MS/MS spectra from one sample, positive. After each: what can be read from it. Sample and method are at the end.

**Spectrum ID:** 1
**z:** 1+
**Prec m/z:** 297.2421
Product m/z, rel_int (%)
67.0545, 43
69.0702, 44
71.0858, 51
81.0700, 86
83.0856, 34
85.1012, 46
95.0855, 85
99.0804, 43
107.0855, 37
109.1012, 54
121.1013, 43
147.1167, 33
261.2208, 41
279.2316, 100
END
Fragments: 279.2316 C18H31O2+, 95.0855 C7H11+, 81.0700 C6H9+. Composition C18H33O3+; not identified further. (p = 1.00). Retention 296 s.

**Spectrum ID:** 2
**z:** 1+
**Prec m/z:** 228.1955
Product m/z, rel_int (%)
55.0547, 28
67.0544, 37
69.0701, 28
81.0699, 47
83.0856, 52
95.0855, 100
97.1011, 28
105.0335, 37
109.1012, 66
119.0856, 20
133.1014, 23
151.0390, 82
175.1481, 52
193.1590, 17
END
Fragments: 175.1481 C13H19+, 109.1012 C8H13+, 95.0855 C7H11+, 83.0856 C6H11+, 81.0699 C6H9+, 67.0544 C5H7+. Composition C13H26NO2+; not identified further. (p = 0.98). Retention 304 s.

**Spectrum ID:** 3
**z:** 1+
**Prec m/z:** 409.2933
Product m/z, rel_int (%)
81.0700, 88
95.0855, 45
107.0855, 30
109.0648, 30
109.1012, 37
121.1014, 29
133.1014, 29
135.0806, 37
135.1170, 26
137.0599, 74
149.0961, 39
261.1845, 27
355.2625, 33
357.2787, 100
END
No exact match. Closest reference: Deoxycholic acid, CC(CCC(=O)O)C1CCC2C3CCC4CC(O)CCC4(C)C3CC(O)C12C ([M+H-H2O]+ 375.2894), shifted by +34.0055 (+H2O2). Ion formula C24H41O5+. The link is tentative. Retention 306 s.

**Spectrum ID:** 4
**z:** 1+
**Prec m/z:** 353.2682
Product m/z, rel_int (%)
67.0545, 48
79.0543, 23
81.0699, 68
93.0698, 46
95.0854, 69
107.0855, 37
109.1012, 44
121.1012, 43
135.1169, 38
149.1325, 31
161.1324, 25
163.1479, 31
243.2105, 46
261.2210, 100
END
Lipid MG 18:3 (C21H36O4, [M+H]+); chains and positions are not fixed. (p = 0.93). Retention 311 s.

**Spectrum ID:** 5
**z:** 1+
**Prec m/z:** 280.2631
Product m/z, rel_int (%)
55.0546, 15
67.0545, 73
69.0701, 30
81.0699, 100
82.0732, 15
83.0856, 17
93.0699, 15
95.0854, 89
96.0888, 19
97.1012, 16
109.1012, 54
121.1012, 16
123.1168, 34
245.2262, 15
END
Fragments: 95.0854 C7H11+, 81.0699 C6H9+, 67.0545 C5H7+. Composition C18H34NO+; not identified further. Likely class: Fatty Acyls. (p = 1.00). Retention 316 s.

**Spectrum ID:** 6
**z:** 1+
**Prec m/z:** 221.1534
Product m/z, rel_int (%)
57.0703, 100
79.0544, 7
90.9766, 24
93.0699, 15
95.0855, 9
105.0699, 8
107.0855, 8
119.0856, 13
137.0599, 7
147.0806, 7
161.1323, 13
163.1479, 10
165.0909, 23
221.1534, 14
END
Composition C14H21O2+; not identified further. (p = 1.00). Retention 318 s.

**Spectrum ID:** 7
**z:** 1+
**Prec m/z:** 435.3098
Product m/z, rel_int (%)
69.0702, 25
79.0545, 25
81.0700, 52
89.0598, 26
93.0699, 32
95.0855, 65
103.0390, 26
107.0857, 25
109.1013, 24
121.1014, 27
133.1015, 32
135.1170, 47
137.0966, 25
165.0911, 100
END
Precursor ion composition C26H43O5+; no structure assigned. Retention 320 s.

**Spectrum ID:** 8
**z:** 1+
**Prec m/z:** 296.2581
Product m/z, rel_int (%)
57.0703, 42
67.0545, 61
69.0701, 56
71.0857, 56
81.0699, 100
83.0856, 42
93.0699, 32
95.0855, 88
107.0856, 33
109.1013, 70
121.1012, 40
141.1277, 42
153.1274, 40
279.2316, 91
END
Fragments: 279.2316 C18H31O2+, 109.1013 C8H13+, 95.0855 C7H11+, 81.0699 C6H9+, 71.0857 C5H11+, 67.0545 C5H7+. Composition C18H34NO2+; not identified further. (p = 0.99). Retention 326 s.

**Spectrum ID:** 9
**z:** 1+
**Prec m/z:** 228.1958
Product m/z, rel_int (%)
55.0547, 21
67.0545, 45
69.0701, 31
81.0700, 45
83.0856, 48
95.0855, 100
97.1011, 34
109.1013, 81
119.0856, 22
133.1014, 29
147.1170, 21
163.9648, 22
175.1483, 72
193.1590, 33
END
Composition C13H26NO2+; not identified further. (p = 1.00). Retention 327 s.

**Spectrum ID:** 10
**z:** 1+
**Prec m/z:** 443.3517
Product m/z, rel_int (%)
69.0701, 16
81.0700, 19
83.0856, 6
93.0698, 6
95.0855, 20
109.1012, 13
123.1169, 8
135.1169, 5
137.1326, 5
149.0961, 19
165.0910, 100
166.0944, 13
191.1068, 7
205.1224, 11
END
Composition C29H47O3+; not identified further. Likely class: Prenol lipids. (p = 1.00). Retention 328 s.

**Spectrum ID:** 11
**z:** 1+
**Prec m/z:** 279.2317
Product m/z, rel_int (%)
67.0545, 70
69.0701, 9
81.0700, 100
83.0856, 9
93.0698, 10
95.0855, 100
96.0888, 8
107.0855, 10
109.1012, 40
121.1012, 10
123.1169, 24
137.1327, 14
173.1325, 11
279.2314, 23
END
Composition C18H31O2+; not identified further. Likely class: Fatty Acyls. (p = 1.00) Co-elutes with scan 8, which gives this ion as a fragment: possibly formed in the source. Retention 329 s.

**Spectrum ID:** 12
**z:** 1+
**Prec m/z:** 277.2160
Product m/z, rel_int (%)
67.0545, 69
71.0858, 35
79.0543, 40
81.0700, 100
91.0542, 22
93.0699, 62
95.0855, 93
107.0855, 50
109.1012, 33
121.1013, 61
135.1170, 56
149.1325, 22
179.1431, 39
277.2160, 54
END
Main product ions: 135.1170 C10H15+, 121.1013 C9H13+, 95.0855 C7H11+, 93.0699 C7H9+, 81.0700 C6H9+, 67.0545 C5H7+. Composition C18H29O2+; not identified further. (p = 1.00). Retention 333 s.

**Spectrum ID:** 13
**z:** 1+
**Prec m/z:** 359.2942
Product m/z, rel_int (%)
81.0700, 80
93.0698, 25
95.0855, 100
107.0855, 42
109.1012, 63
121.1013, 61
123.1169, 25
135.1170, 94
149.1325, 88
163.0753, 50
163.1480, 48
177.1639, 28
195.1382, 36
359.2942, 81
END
Fragment formulas: 149.1325 C11H17+, 135.1170 C10H15+, 95.0855 C7H11+. Composition C24H39O2+; not identified further. (p = 1.00). Retention 339 s.

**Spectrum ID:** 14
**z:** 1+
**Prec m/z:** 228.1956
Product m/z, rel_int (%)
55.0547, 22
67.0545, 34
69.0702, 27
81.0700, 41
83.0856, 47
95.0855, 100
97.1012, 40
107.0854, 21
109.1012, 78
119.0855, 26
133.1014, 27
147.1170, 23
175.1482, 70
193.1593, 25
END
Main product ions: 175.1482 C13H19+, 109.1012 C8H13+, 97.1012 C7H13+, 95.0855 C7H11+, 83.0856 C6H11+, 81.0700 C6H9+. Composition C13H26NO2+; not identified further. (p = 1.00). Retention 341 s.

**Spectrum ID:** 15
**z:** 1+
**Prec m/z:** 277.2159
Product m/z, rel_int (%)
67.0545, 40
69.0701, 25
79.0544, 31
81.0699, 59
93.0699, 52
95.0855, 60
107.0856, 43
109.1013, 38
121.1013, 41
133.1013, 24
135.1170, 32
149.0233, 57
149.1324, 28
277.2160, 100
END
Composition C18H29O2+; not identified further. Possibly formed in the source. (p = 1.00). Retention 343 s.

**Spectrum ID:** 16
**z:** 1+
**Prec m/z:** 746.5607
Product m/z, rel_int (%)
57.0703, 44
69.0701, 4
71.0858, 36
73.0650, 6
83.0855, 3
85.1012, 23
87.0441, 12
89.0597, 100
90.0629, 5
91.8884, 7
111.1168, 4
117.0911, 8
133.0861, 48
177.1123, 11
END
Ion C37H80NO13+, likely [M+NH4]+ of C37H76O13; structure open. (p = 0.97). Retention 351 s.
Possible structures for C37H76O13 [M+NH4]+ (probability): 0.30 CCCCCCCCCCCCCOCCOCCOCCOCCOCCOCCOCCOCCOCCOCCOCCOCCO | 0.06 CC(C)CCCCCCCCCCOCCOCCOCCOCCOCCOCCOCCOCCOCCOCCOCCOCCO | 0.64 not listed

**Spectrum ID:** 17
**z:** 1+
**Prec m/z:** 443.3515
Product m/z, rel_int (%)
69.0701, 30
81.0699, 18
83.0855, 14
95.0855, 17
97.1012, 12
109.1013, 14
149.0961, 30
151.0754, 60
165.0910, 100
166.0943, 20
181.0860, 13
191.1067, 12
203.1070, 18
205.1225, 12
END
Peaks explained: 165.0910 C10H13O2+, 151.0754 C9H11O2+, 149.0961 C10H13O+, 69.0701 C5H9+. Composition C29H47O3+; not identified further. Likely class: Prenol lipids. (p = 1.00). Retention 351 s.

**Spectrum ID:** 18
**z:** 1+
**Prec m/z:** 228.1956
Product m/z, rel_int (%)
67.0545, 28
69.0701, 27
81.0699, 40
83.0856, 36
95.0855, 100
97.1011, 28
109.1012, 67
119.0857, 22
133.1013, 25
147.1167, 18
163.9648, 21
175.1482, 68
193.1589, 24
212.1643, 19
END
Fragment formulas: 175.1482 C13H19+, 109.1012 C8H13+, 95.0855 C7H11+, 83.0856 C6H11+, 81.0699 C6H9+, 67.0545 C5H7+. Composition C13H26NO2+; not identified further. Likely class: Fatty Acyls. (p = 1.00). Retention 352 s.

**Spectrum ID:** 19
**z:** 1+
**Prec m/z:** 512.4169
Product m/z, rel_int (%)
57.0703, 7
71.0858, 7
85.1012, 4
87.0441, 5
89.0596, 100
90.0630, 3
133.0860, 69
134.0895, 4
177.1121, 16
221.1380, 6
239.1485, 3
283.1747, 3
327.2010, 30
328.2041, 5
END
Fragments: 327.2010 C14H31O8+, 177.1121 C8H17O4+, 133.0860 C6H13O3+, 89.0596 C4H9O2+, 71.0858 C5H11+, 57.0703 C4H9+. Ion C26H58NO8+, likely [M+NH4]+ of C26H54O8; structure open. Likely class: Organooxygen compounds. (p = 0.94). Retention 356 s.
Possible structures for C26H54O8 [M+NH4]+ (probability): 0.30 Dodecylheptaglycol, CCCCCCCCCCCCOCCOCCOCCOCCOCCOCCOCCO | 0.05 CCCCCCCCCCC(C)OCCOCCOCCOCCOCCOCCOCCO (in silico) | 0.65 not listed

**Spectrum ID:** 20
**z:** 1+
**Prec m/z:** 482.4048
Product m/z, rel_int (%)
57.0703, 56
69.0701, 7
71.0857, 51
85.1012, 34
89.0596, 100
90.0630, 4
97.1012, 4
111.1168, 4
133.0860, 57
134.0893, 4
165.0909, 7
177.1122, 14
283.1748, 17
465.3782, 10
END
Ion C25H56NO7+, likely [M+NH4]+ of C25H52O7; structure open. Likely class: Organooxygen compounds. (p = 0.99). Retention 358 s.
Possible structures for C25H52O7 [M+NH4]+ (probability): 0.30 CCCCCCCCCCCCCOCCOCCOCCOCCOCCOCCO | 0.11 CC(C)CCCCCCCCCCOCCOCCOCCOCCOCCOCCO | 0.59 not listed

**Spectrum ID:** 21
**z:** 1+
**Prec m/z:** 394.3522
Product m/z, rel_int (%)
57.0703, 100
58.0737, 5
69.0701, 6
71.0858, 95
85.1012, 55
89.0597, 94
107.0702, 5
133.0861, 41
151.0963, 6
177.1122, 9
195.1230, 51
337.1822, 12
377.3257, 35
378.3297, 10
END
Ion C21H48NO5+, likely [M+NH4]+ of C21H44O5; structure open. (p = 0.98). Retention 359 s.
Possible structures for C21H44O5 [M+NH4]+ (probability): 0.30 2-[2-[2-(2-tridecoxyethoxy)ethoxy]ethoxy]ethanol, CCCCCCCCCCCCCOCCOCCOCCOCCO | 0.05 2-[2-[2-[2-(11-methyldodecoxy)ethoxy]ethoxy]ethoxy]ethanol, CC(C)CCCCCCCCCCOCCOCCOCCOCCO | 0.65 not listed

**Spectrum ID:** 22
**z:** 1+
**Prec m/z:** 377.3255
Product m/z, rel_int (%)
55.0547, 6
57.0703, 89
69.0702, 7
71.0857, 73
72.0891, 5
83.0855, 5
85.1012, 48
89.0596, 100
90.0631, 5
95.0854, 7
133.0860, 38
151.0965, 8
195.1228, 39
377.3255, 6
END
Main product ions: 195.1228 C8H19O5+, 85.1012 C6H13+, 71.0857 C5H11+, 57.0703 C4H9+. Composition C21H45O5+; not identified further. Likely class: Organooxygen compounds. (p = 1.00) Co-elutes with scan 21, which gives this ion as a fragment: possibly formed in the source. Retention 360 s.

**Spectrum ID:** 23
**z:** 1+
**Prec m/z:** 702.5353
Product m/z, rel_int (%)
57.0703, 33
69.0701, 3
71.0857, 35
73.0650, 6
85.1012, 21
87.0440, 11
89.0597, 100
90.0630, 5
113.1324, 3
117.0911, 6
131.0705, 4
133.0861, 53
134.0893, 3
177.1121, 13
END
Fragment formulas: 133.0861 C6H13O3+, 89.0597 C4H9O2+, 71.0857 C5H11+, 57.0703 C4H9+. Ion C35H76NO12+, likely [M+NH4]+ of C35H72O12; structure open. (p = 0.96). Retention 364 s.
Possible structures for C35H72O12 [M+NH4]+ (probability): 0.30 CCCCCCCCCCCCCOCCOCCOCCOCCOCCOCCOCCOCCOCCOCCOCCO | 0.08 CC(C)CCCCCCCCCCOCCOCCOCCOCCOCCOCCOCCOCCOCCOCCOCCO | 0.62 not listed

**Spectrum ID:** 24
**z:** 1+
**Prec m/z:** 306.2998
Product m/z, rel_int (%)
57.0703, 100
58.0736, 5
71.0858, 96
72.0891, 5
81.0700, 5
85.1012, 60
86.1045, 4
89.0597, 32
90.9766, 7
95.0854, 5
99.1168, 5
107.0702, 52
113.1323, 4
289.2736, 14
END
Fragments: 85.1012 C6H13+, 71.0858 C5H11+, 57.0703 C4H9+. Ion C17H40NO3+, likely [M+NH4]+ of C17H36O3; structure open. Likely class: Organooxygen compounds. (p = 0.97). Retention 365 s.
Possible structures for C17H36O3 [M+NH4]+ (probability): 0.16 2-(2-tridecoxyethoxy)ethanol, CCCCCCCCCCCCCOCCOCCO | 0.84 not listed

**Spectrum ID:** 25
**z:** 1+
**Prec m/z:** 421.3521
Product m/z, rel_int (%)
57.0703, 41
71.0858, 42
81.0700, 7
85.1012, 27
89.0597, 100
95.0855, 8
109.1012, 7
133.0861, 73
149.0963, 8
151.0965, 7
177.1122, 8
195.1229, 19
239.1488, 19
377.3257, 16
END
Ion C23H49O6+, likely [M+H]+ of C23H48O6; structure open. Likely class: Organooxygen compounds. (p = 0.96). Retention 368 s.
Possible structures for C23H48O6 [M+H]+ (probability): 0.48 2-[2-[2-[2-(2-tridecoxyethoxy)ethoxy]ethoxy]ethoxy]ethanol, CCCCCCCCCCCCCOCCOCCOCCOCCOCCO | 0.52 not listed

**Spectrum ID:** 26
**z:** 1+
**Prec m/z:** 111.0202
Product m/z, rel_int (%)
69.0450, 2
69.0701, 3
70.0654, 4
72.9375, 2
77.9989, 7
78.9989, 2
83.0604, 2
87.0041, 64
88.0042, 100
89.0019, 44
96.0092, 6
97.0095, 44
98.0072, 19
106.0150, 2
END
Not annotated. Retention 368 s.

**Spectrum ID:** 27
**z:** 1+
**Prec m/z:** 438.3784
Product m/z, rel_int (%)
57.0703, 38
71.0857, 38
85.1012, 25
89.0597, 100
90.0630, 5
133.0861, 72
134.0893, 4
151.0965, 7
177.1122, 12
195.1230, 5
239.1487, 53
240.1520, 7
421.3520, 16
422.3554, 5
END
Fragment formulas: 239.1487 C10H23O6+, 71.0857 C5H11+. Ion C23H52NO6+, likely [M+NH4]+ of C23H48O6; structure open. (p = 0.99). Retention 369 s.
Possible structures for C23H48O6 [M+NH4]+ (probability): 0.30 2-[2-[2-[2-(2-tridecoxyethoxy)ethoxy]ethoxy]ethoxy]ethanol, CCCCCCCCCCCCCOCCOCCOCCOCCOCCO | 0.70 not listed

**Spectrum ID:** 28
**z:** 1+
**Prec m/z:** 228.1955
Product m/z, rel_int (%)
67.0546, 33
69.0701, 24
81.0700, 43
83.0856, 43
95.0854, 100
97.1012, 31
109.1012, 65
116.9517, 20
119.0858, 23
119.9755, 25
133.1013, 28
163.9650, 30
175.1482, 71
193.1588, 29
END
Composition C13H26NO2+; not identified further. Likely class: Fatty Acyls. (p = 1.00). Retention 372 s.

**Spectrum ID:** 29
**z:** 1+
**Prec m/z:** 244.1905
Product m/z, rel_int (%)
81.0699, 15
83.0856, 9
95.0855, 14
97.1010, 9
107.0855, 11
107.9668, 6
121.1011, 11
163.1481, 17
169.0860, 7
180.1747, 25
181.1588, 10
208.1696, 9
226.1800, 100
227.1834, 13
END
Ion C13H26NO3+, likely [M+H]+ of C13H25NO3; structure open. Likely class: Fatty Acyls. (p = 0.96). Retention 373 s.
Possible structures for C13H25NO3 [M+H]+ (probability): 0.21 13-amino-13-oxotridecanoic acid, NC(=O)CCCCCCCCCCCC(=O)O (in silico) | 0.79 not listed

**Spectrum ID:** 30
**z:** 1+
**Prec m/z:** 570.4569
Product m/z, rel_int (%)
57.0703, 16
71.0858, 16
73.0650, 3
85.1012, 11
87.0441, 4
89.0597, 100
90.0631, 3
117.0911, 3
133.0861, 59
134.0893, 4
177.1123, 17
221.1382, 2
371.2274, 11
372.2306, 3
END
Ion C29H64NO9+, likely [M+NH4]+ of C29H60O9; structure open. Likely class: Organooxygen compounds. (p = 0.94). Retention 378 s.
Possible structures for C29H60O9 [M+NH4]+ (probability): 0.26 CCCCCCCCCCCC(C)OCCOCCOCCOCCOCCOCCOCCOCCO | 0.14 CCCCCCCCCCCCCOCCOCCOCCOCCOCCOCCOCCOCCO | 0.04 CCCCCCCCCCC(CC)OCCOCCOCCOCCOCCOCCOCCOCCO (in silico) | 0.03 CCCCCCC(CCCCCC)OCCOCCOCCOCCOCCOCCOCCOCCO (in silico) | 0.53 not listed

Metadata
Species: Homo sapiens
MS platform: Q Exactive
Study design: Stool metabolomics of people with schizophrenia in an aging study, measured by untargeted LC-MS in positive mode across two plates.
Material: stool
Method: positive mode, Q Exactive
Clinical group: schizophrenia
Study: Schizophrenia and aging study
Keywords: Metabolomics, Stool, LC/MS
Accession: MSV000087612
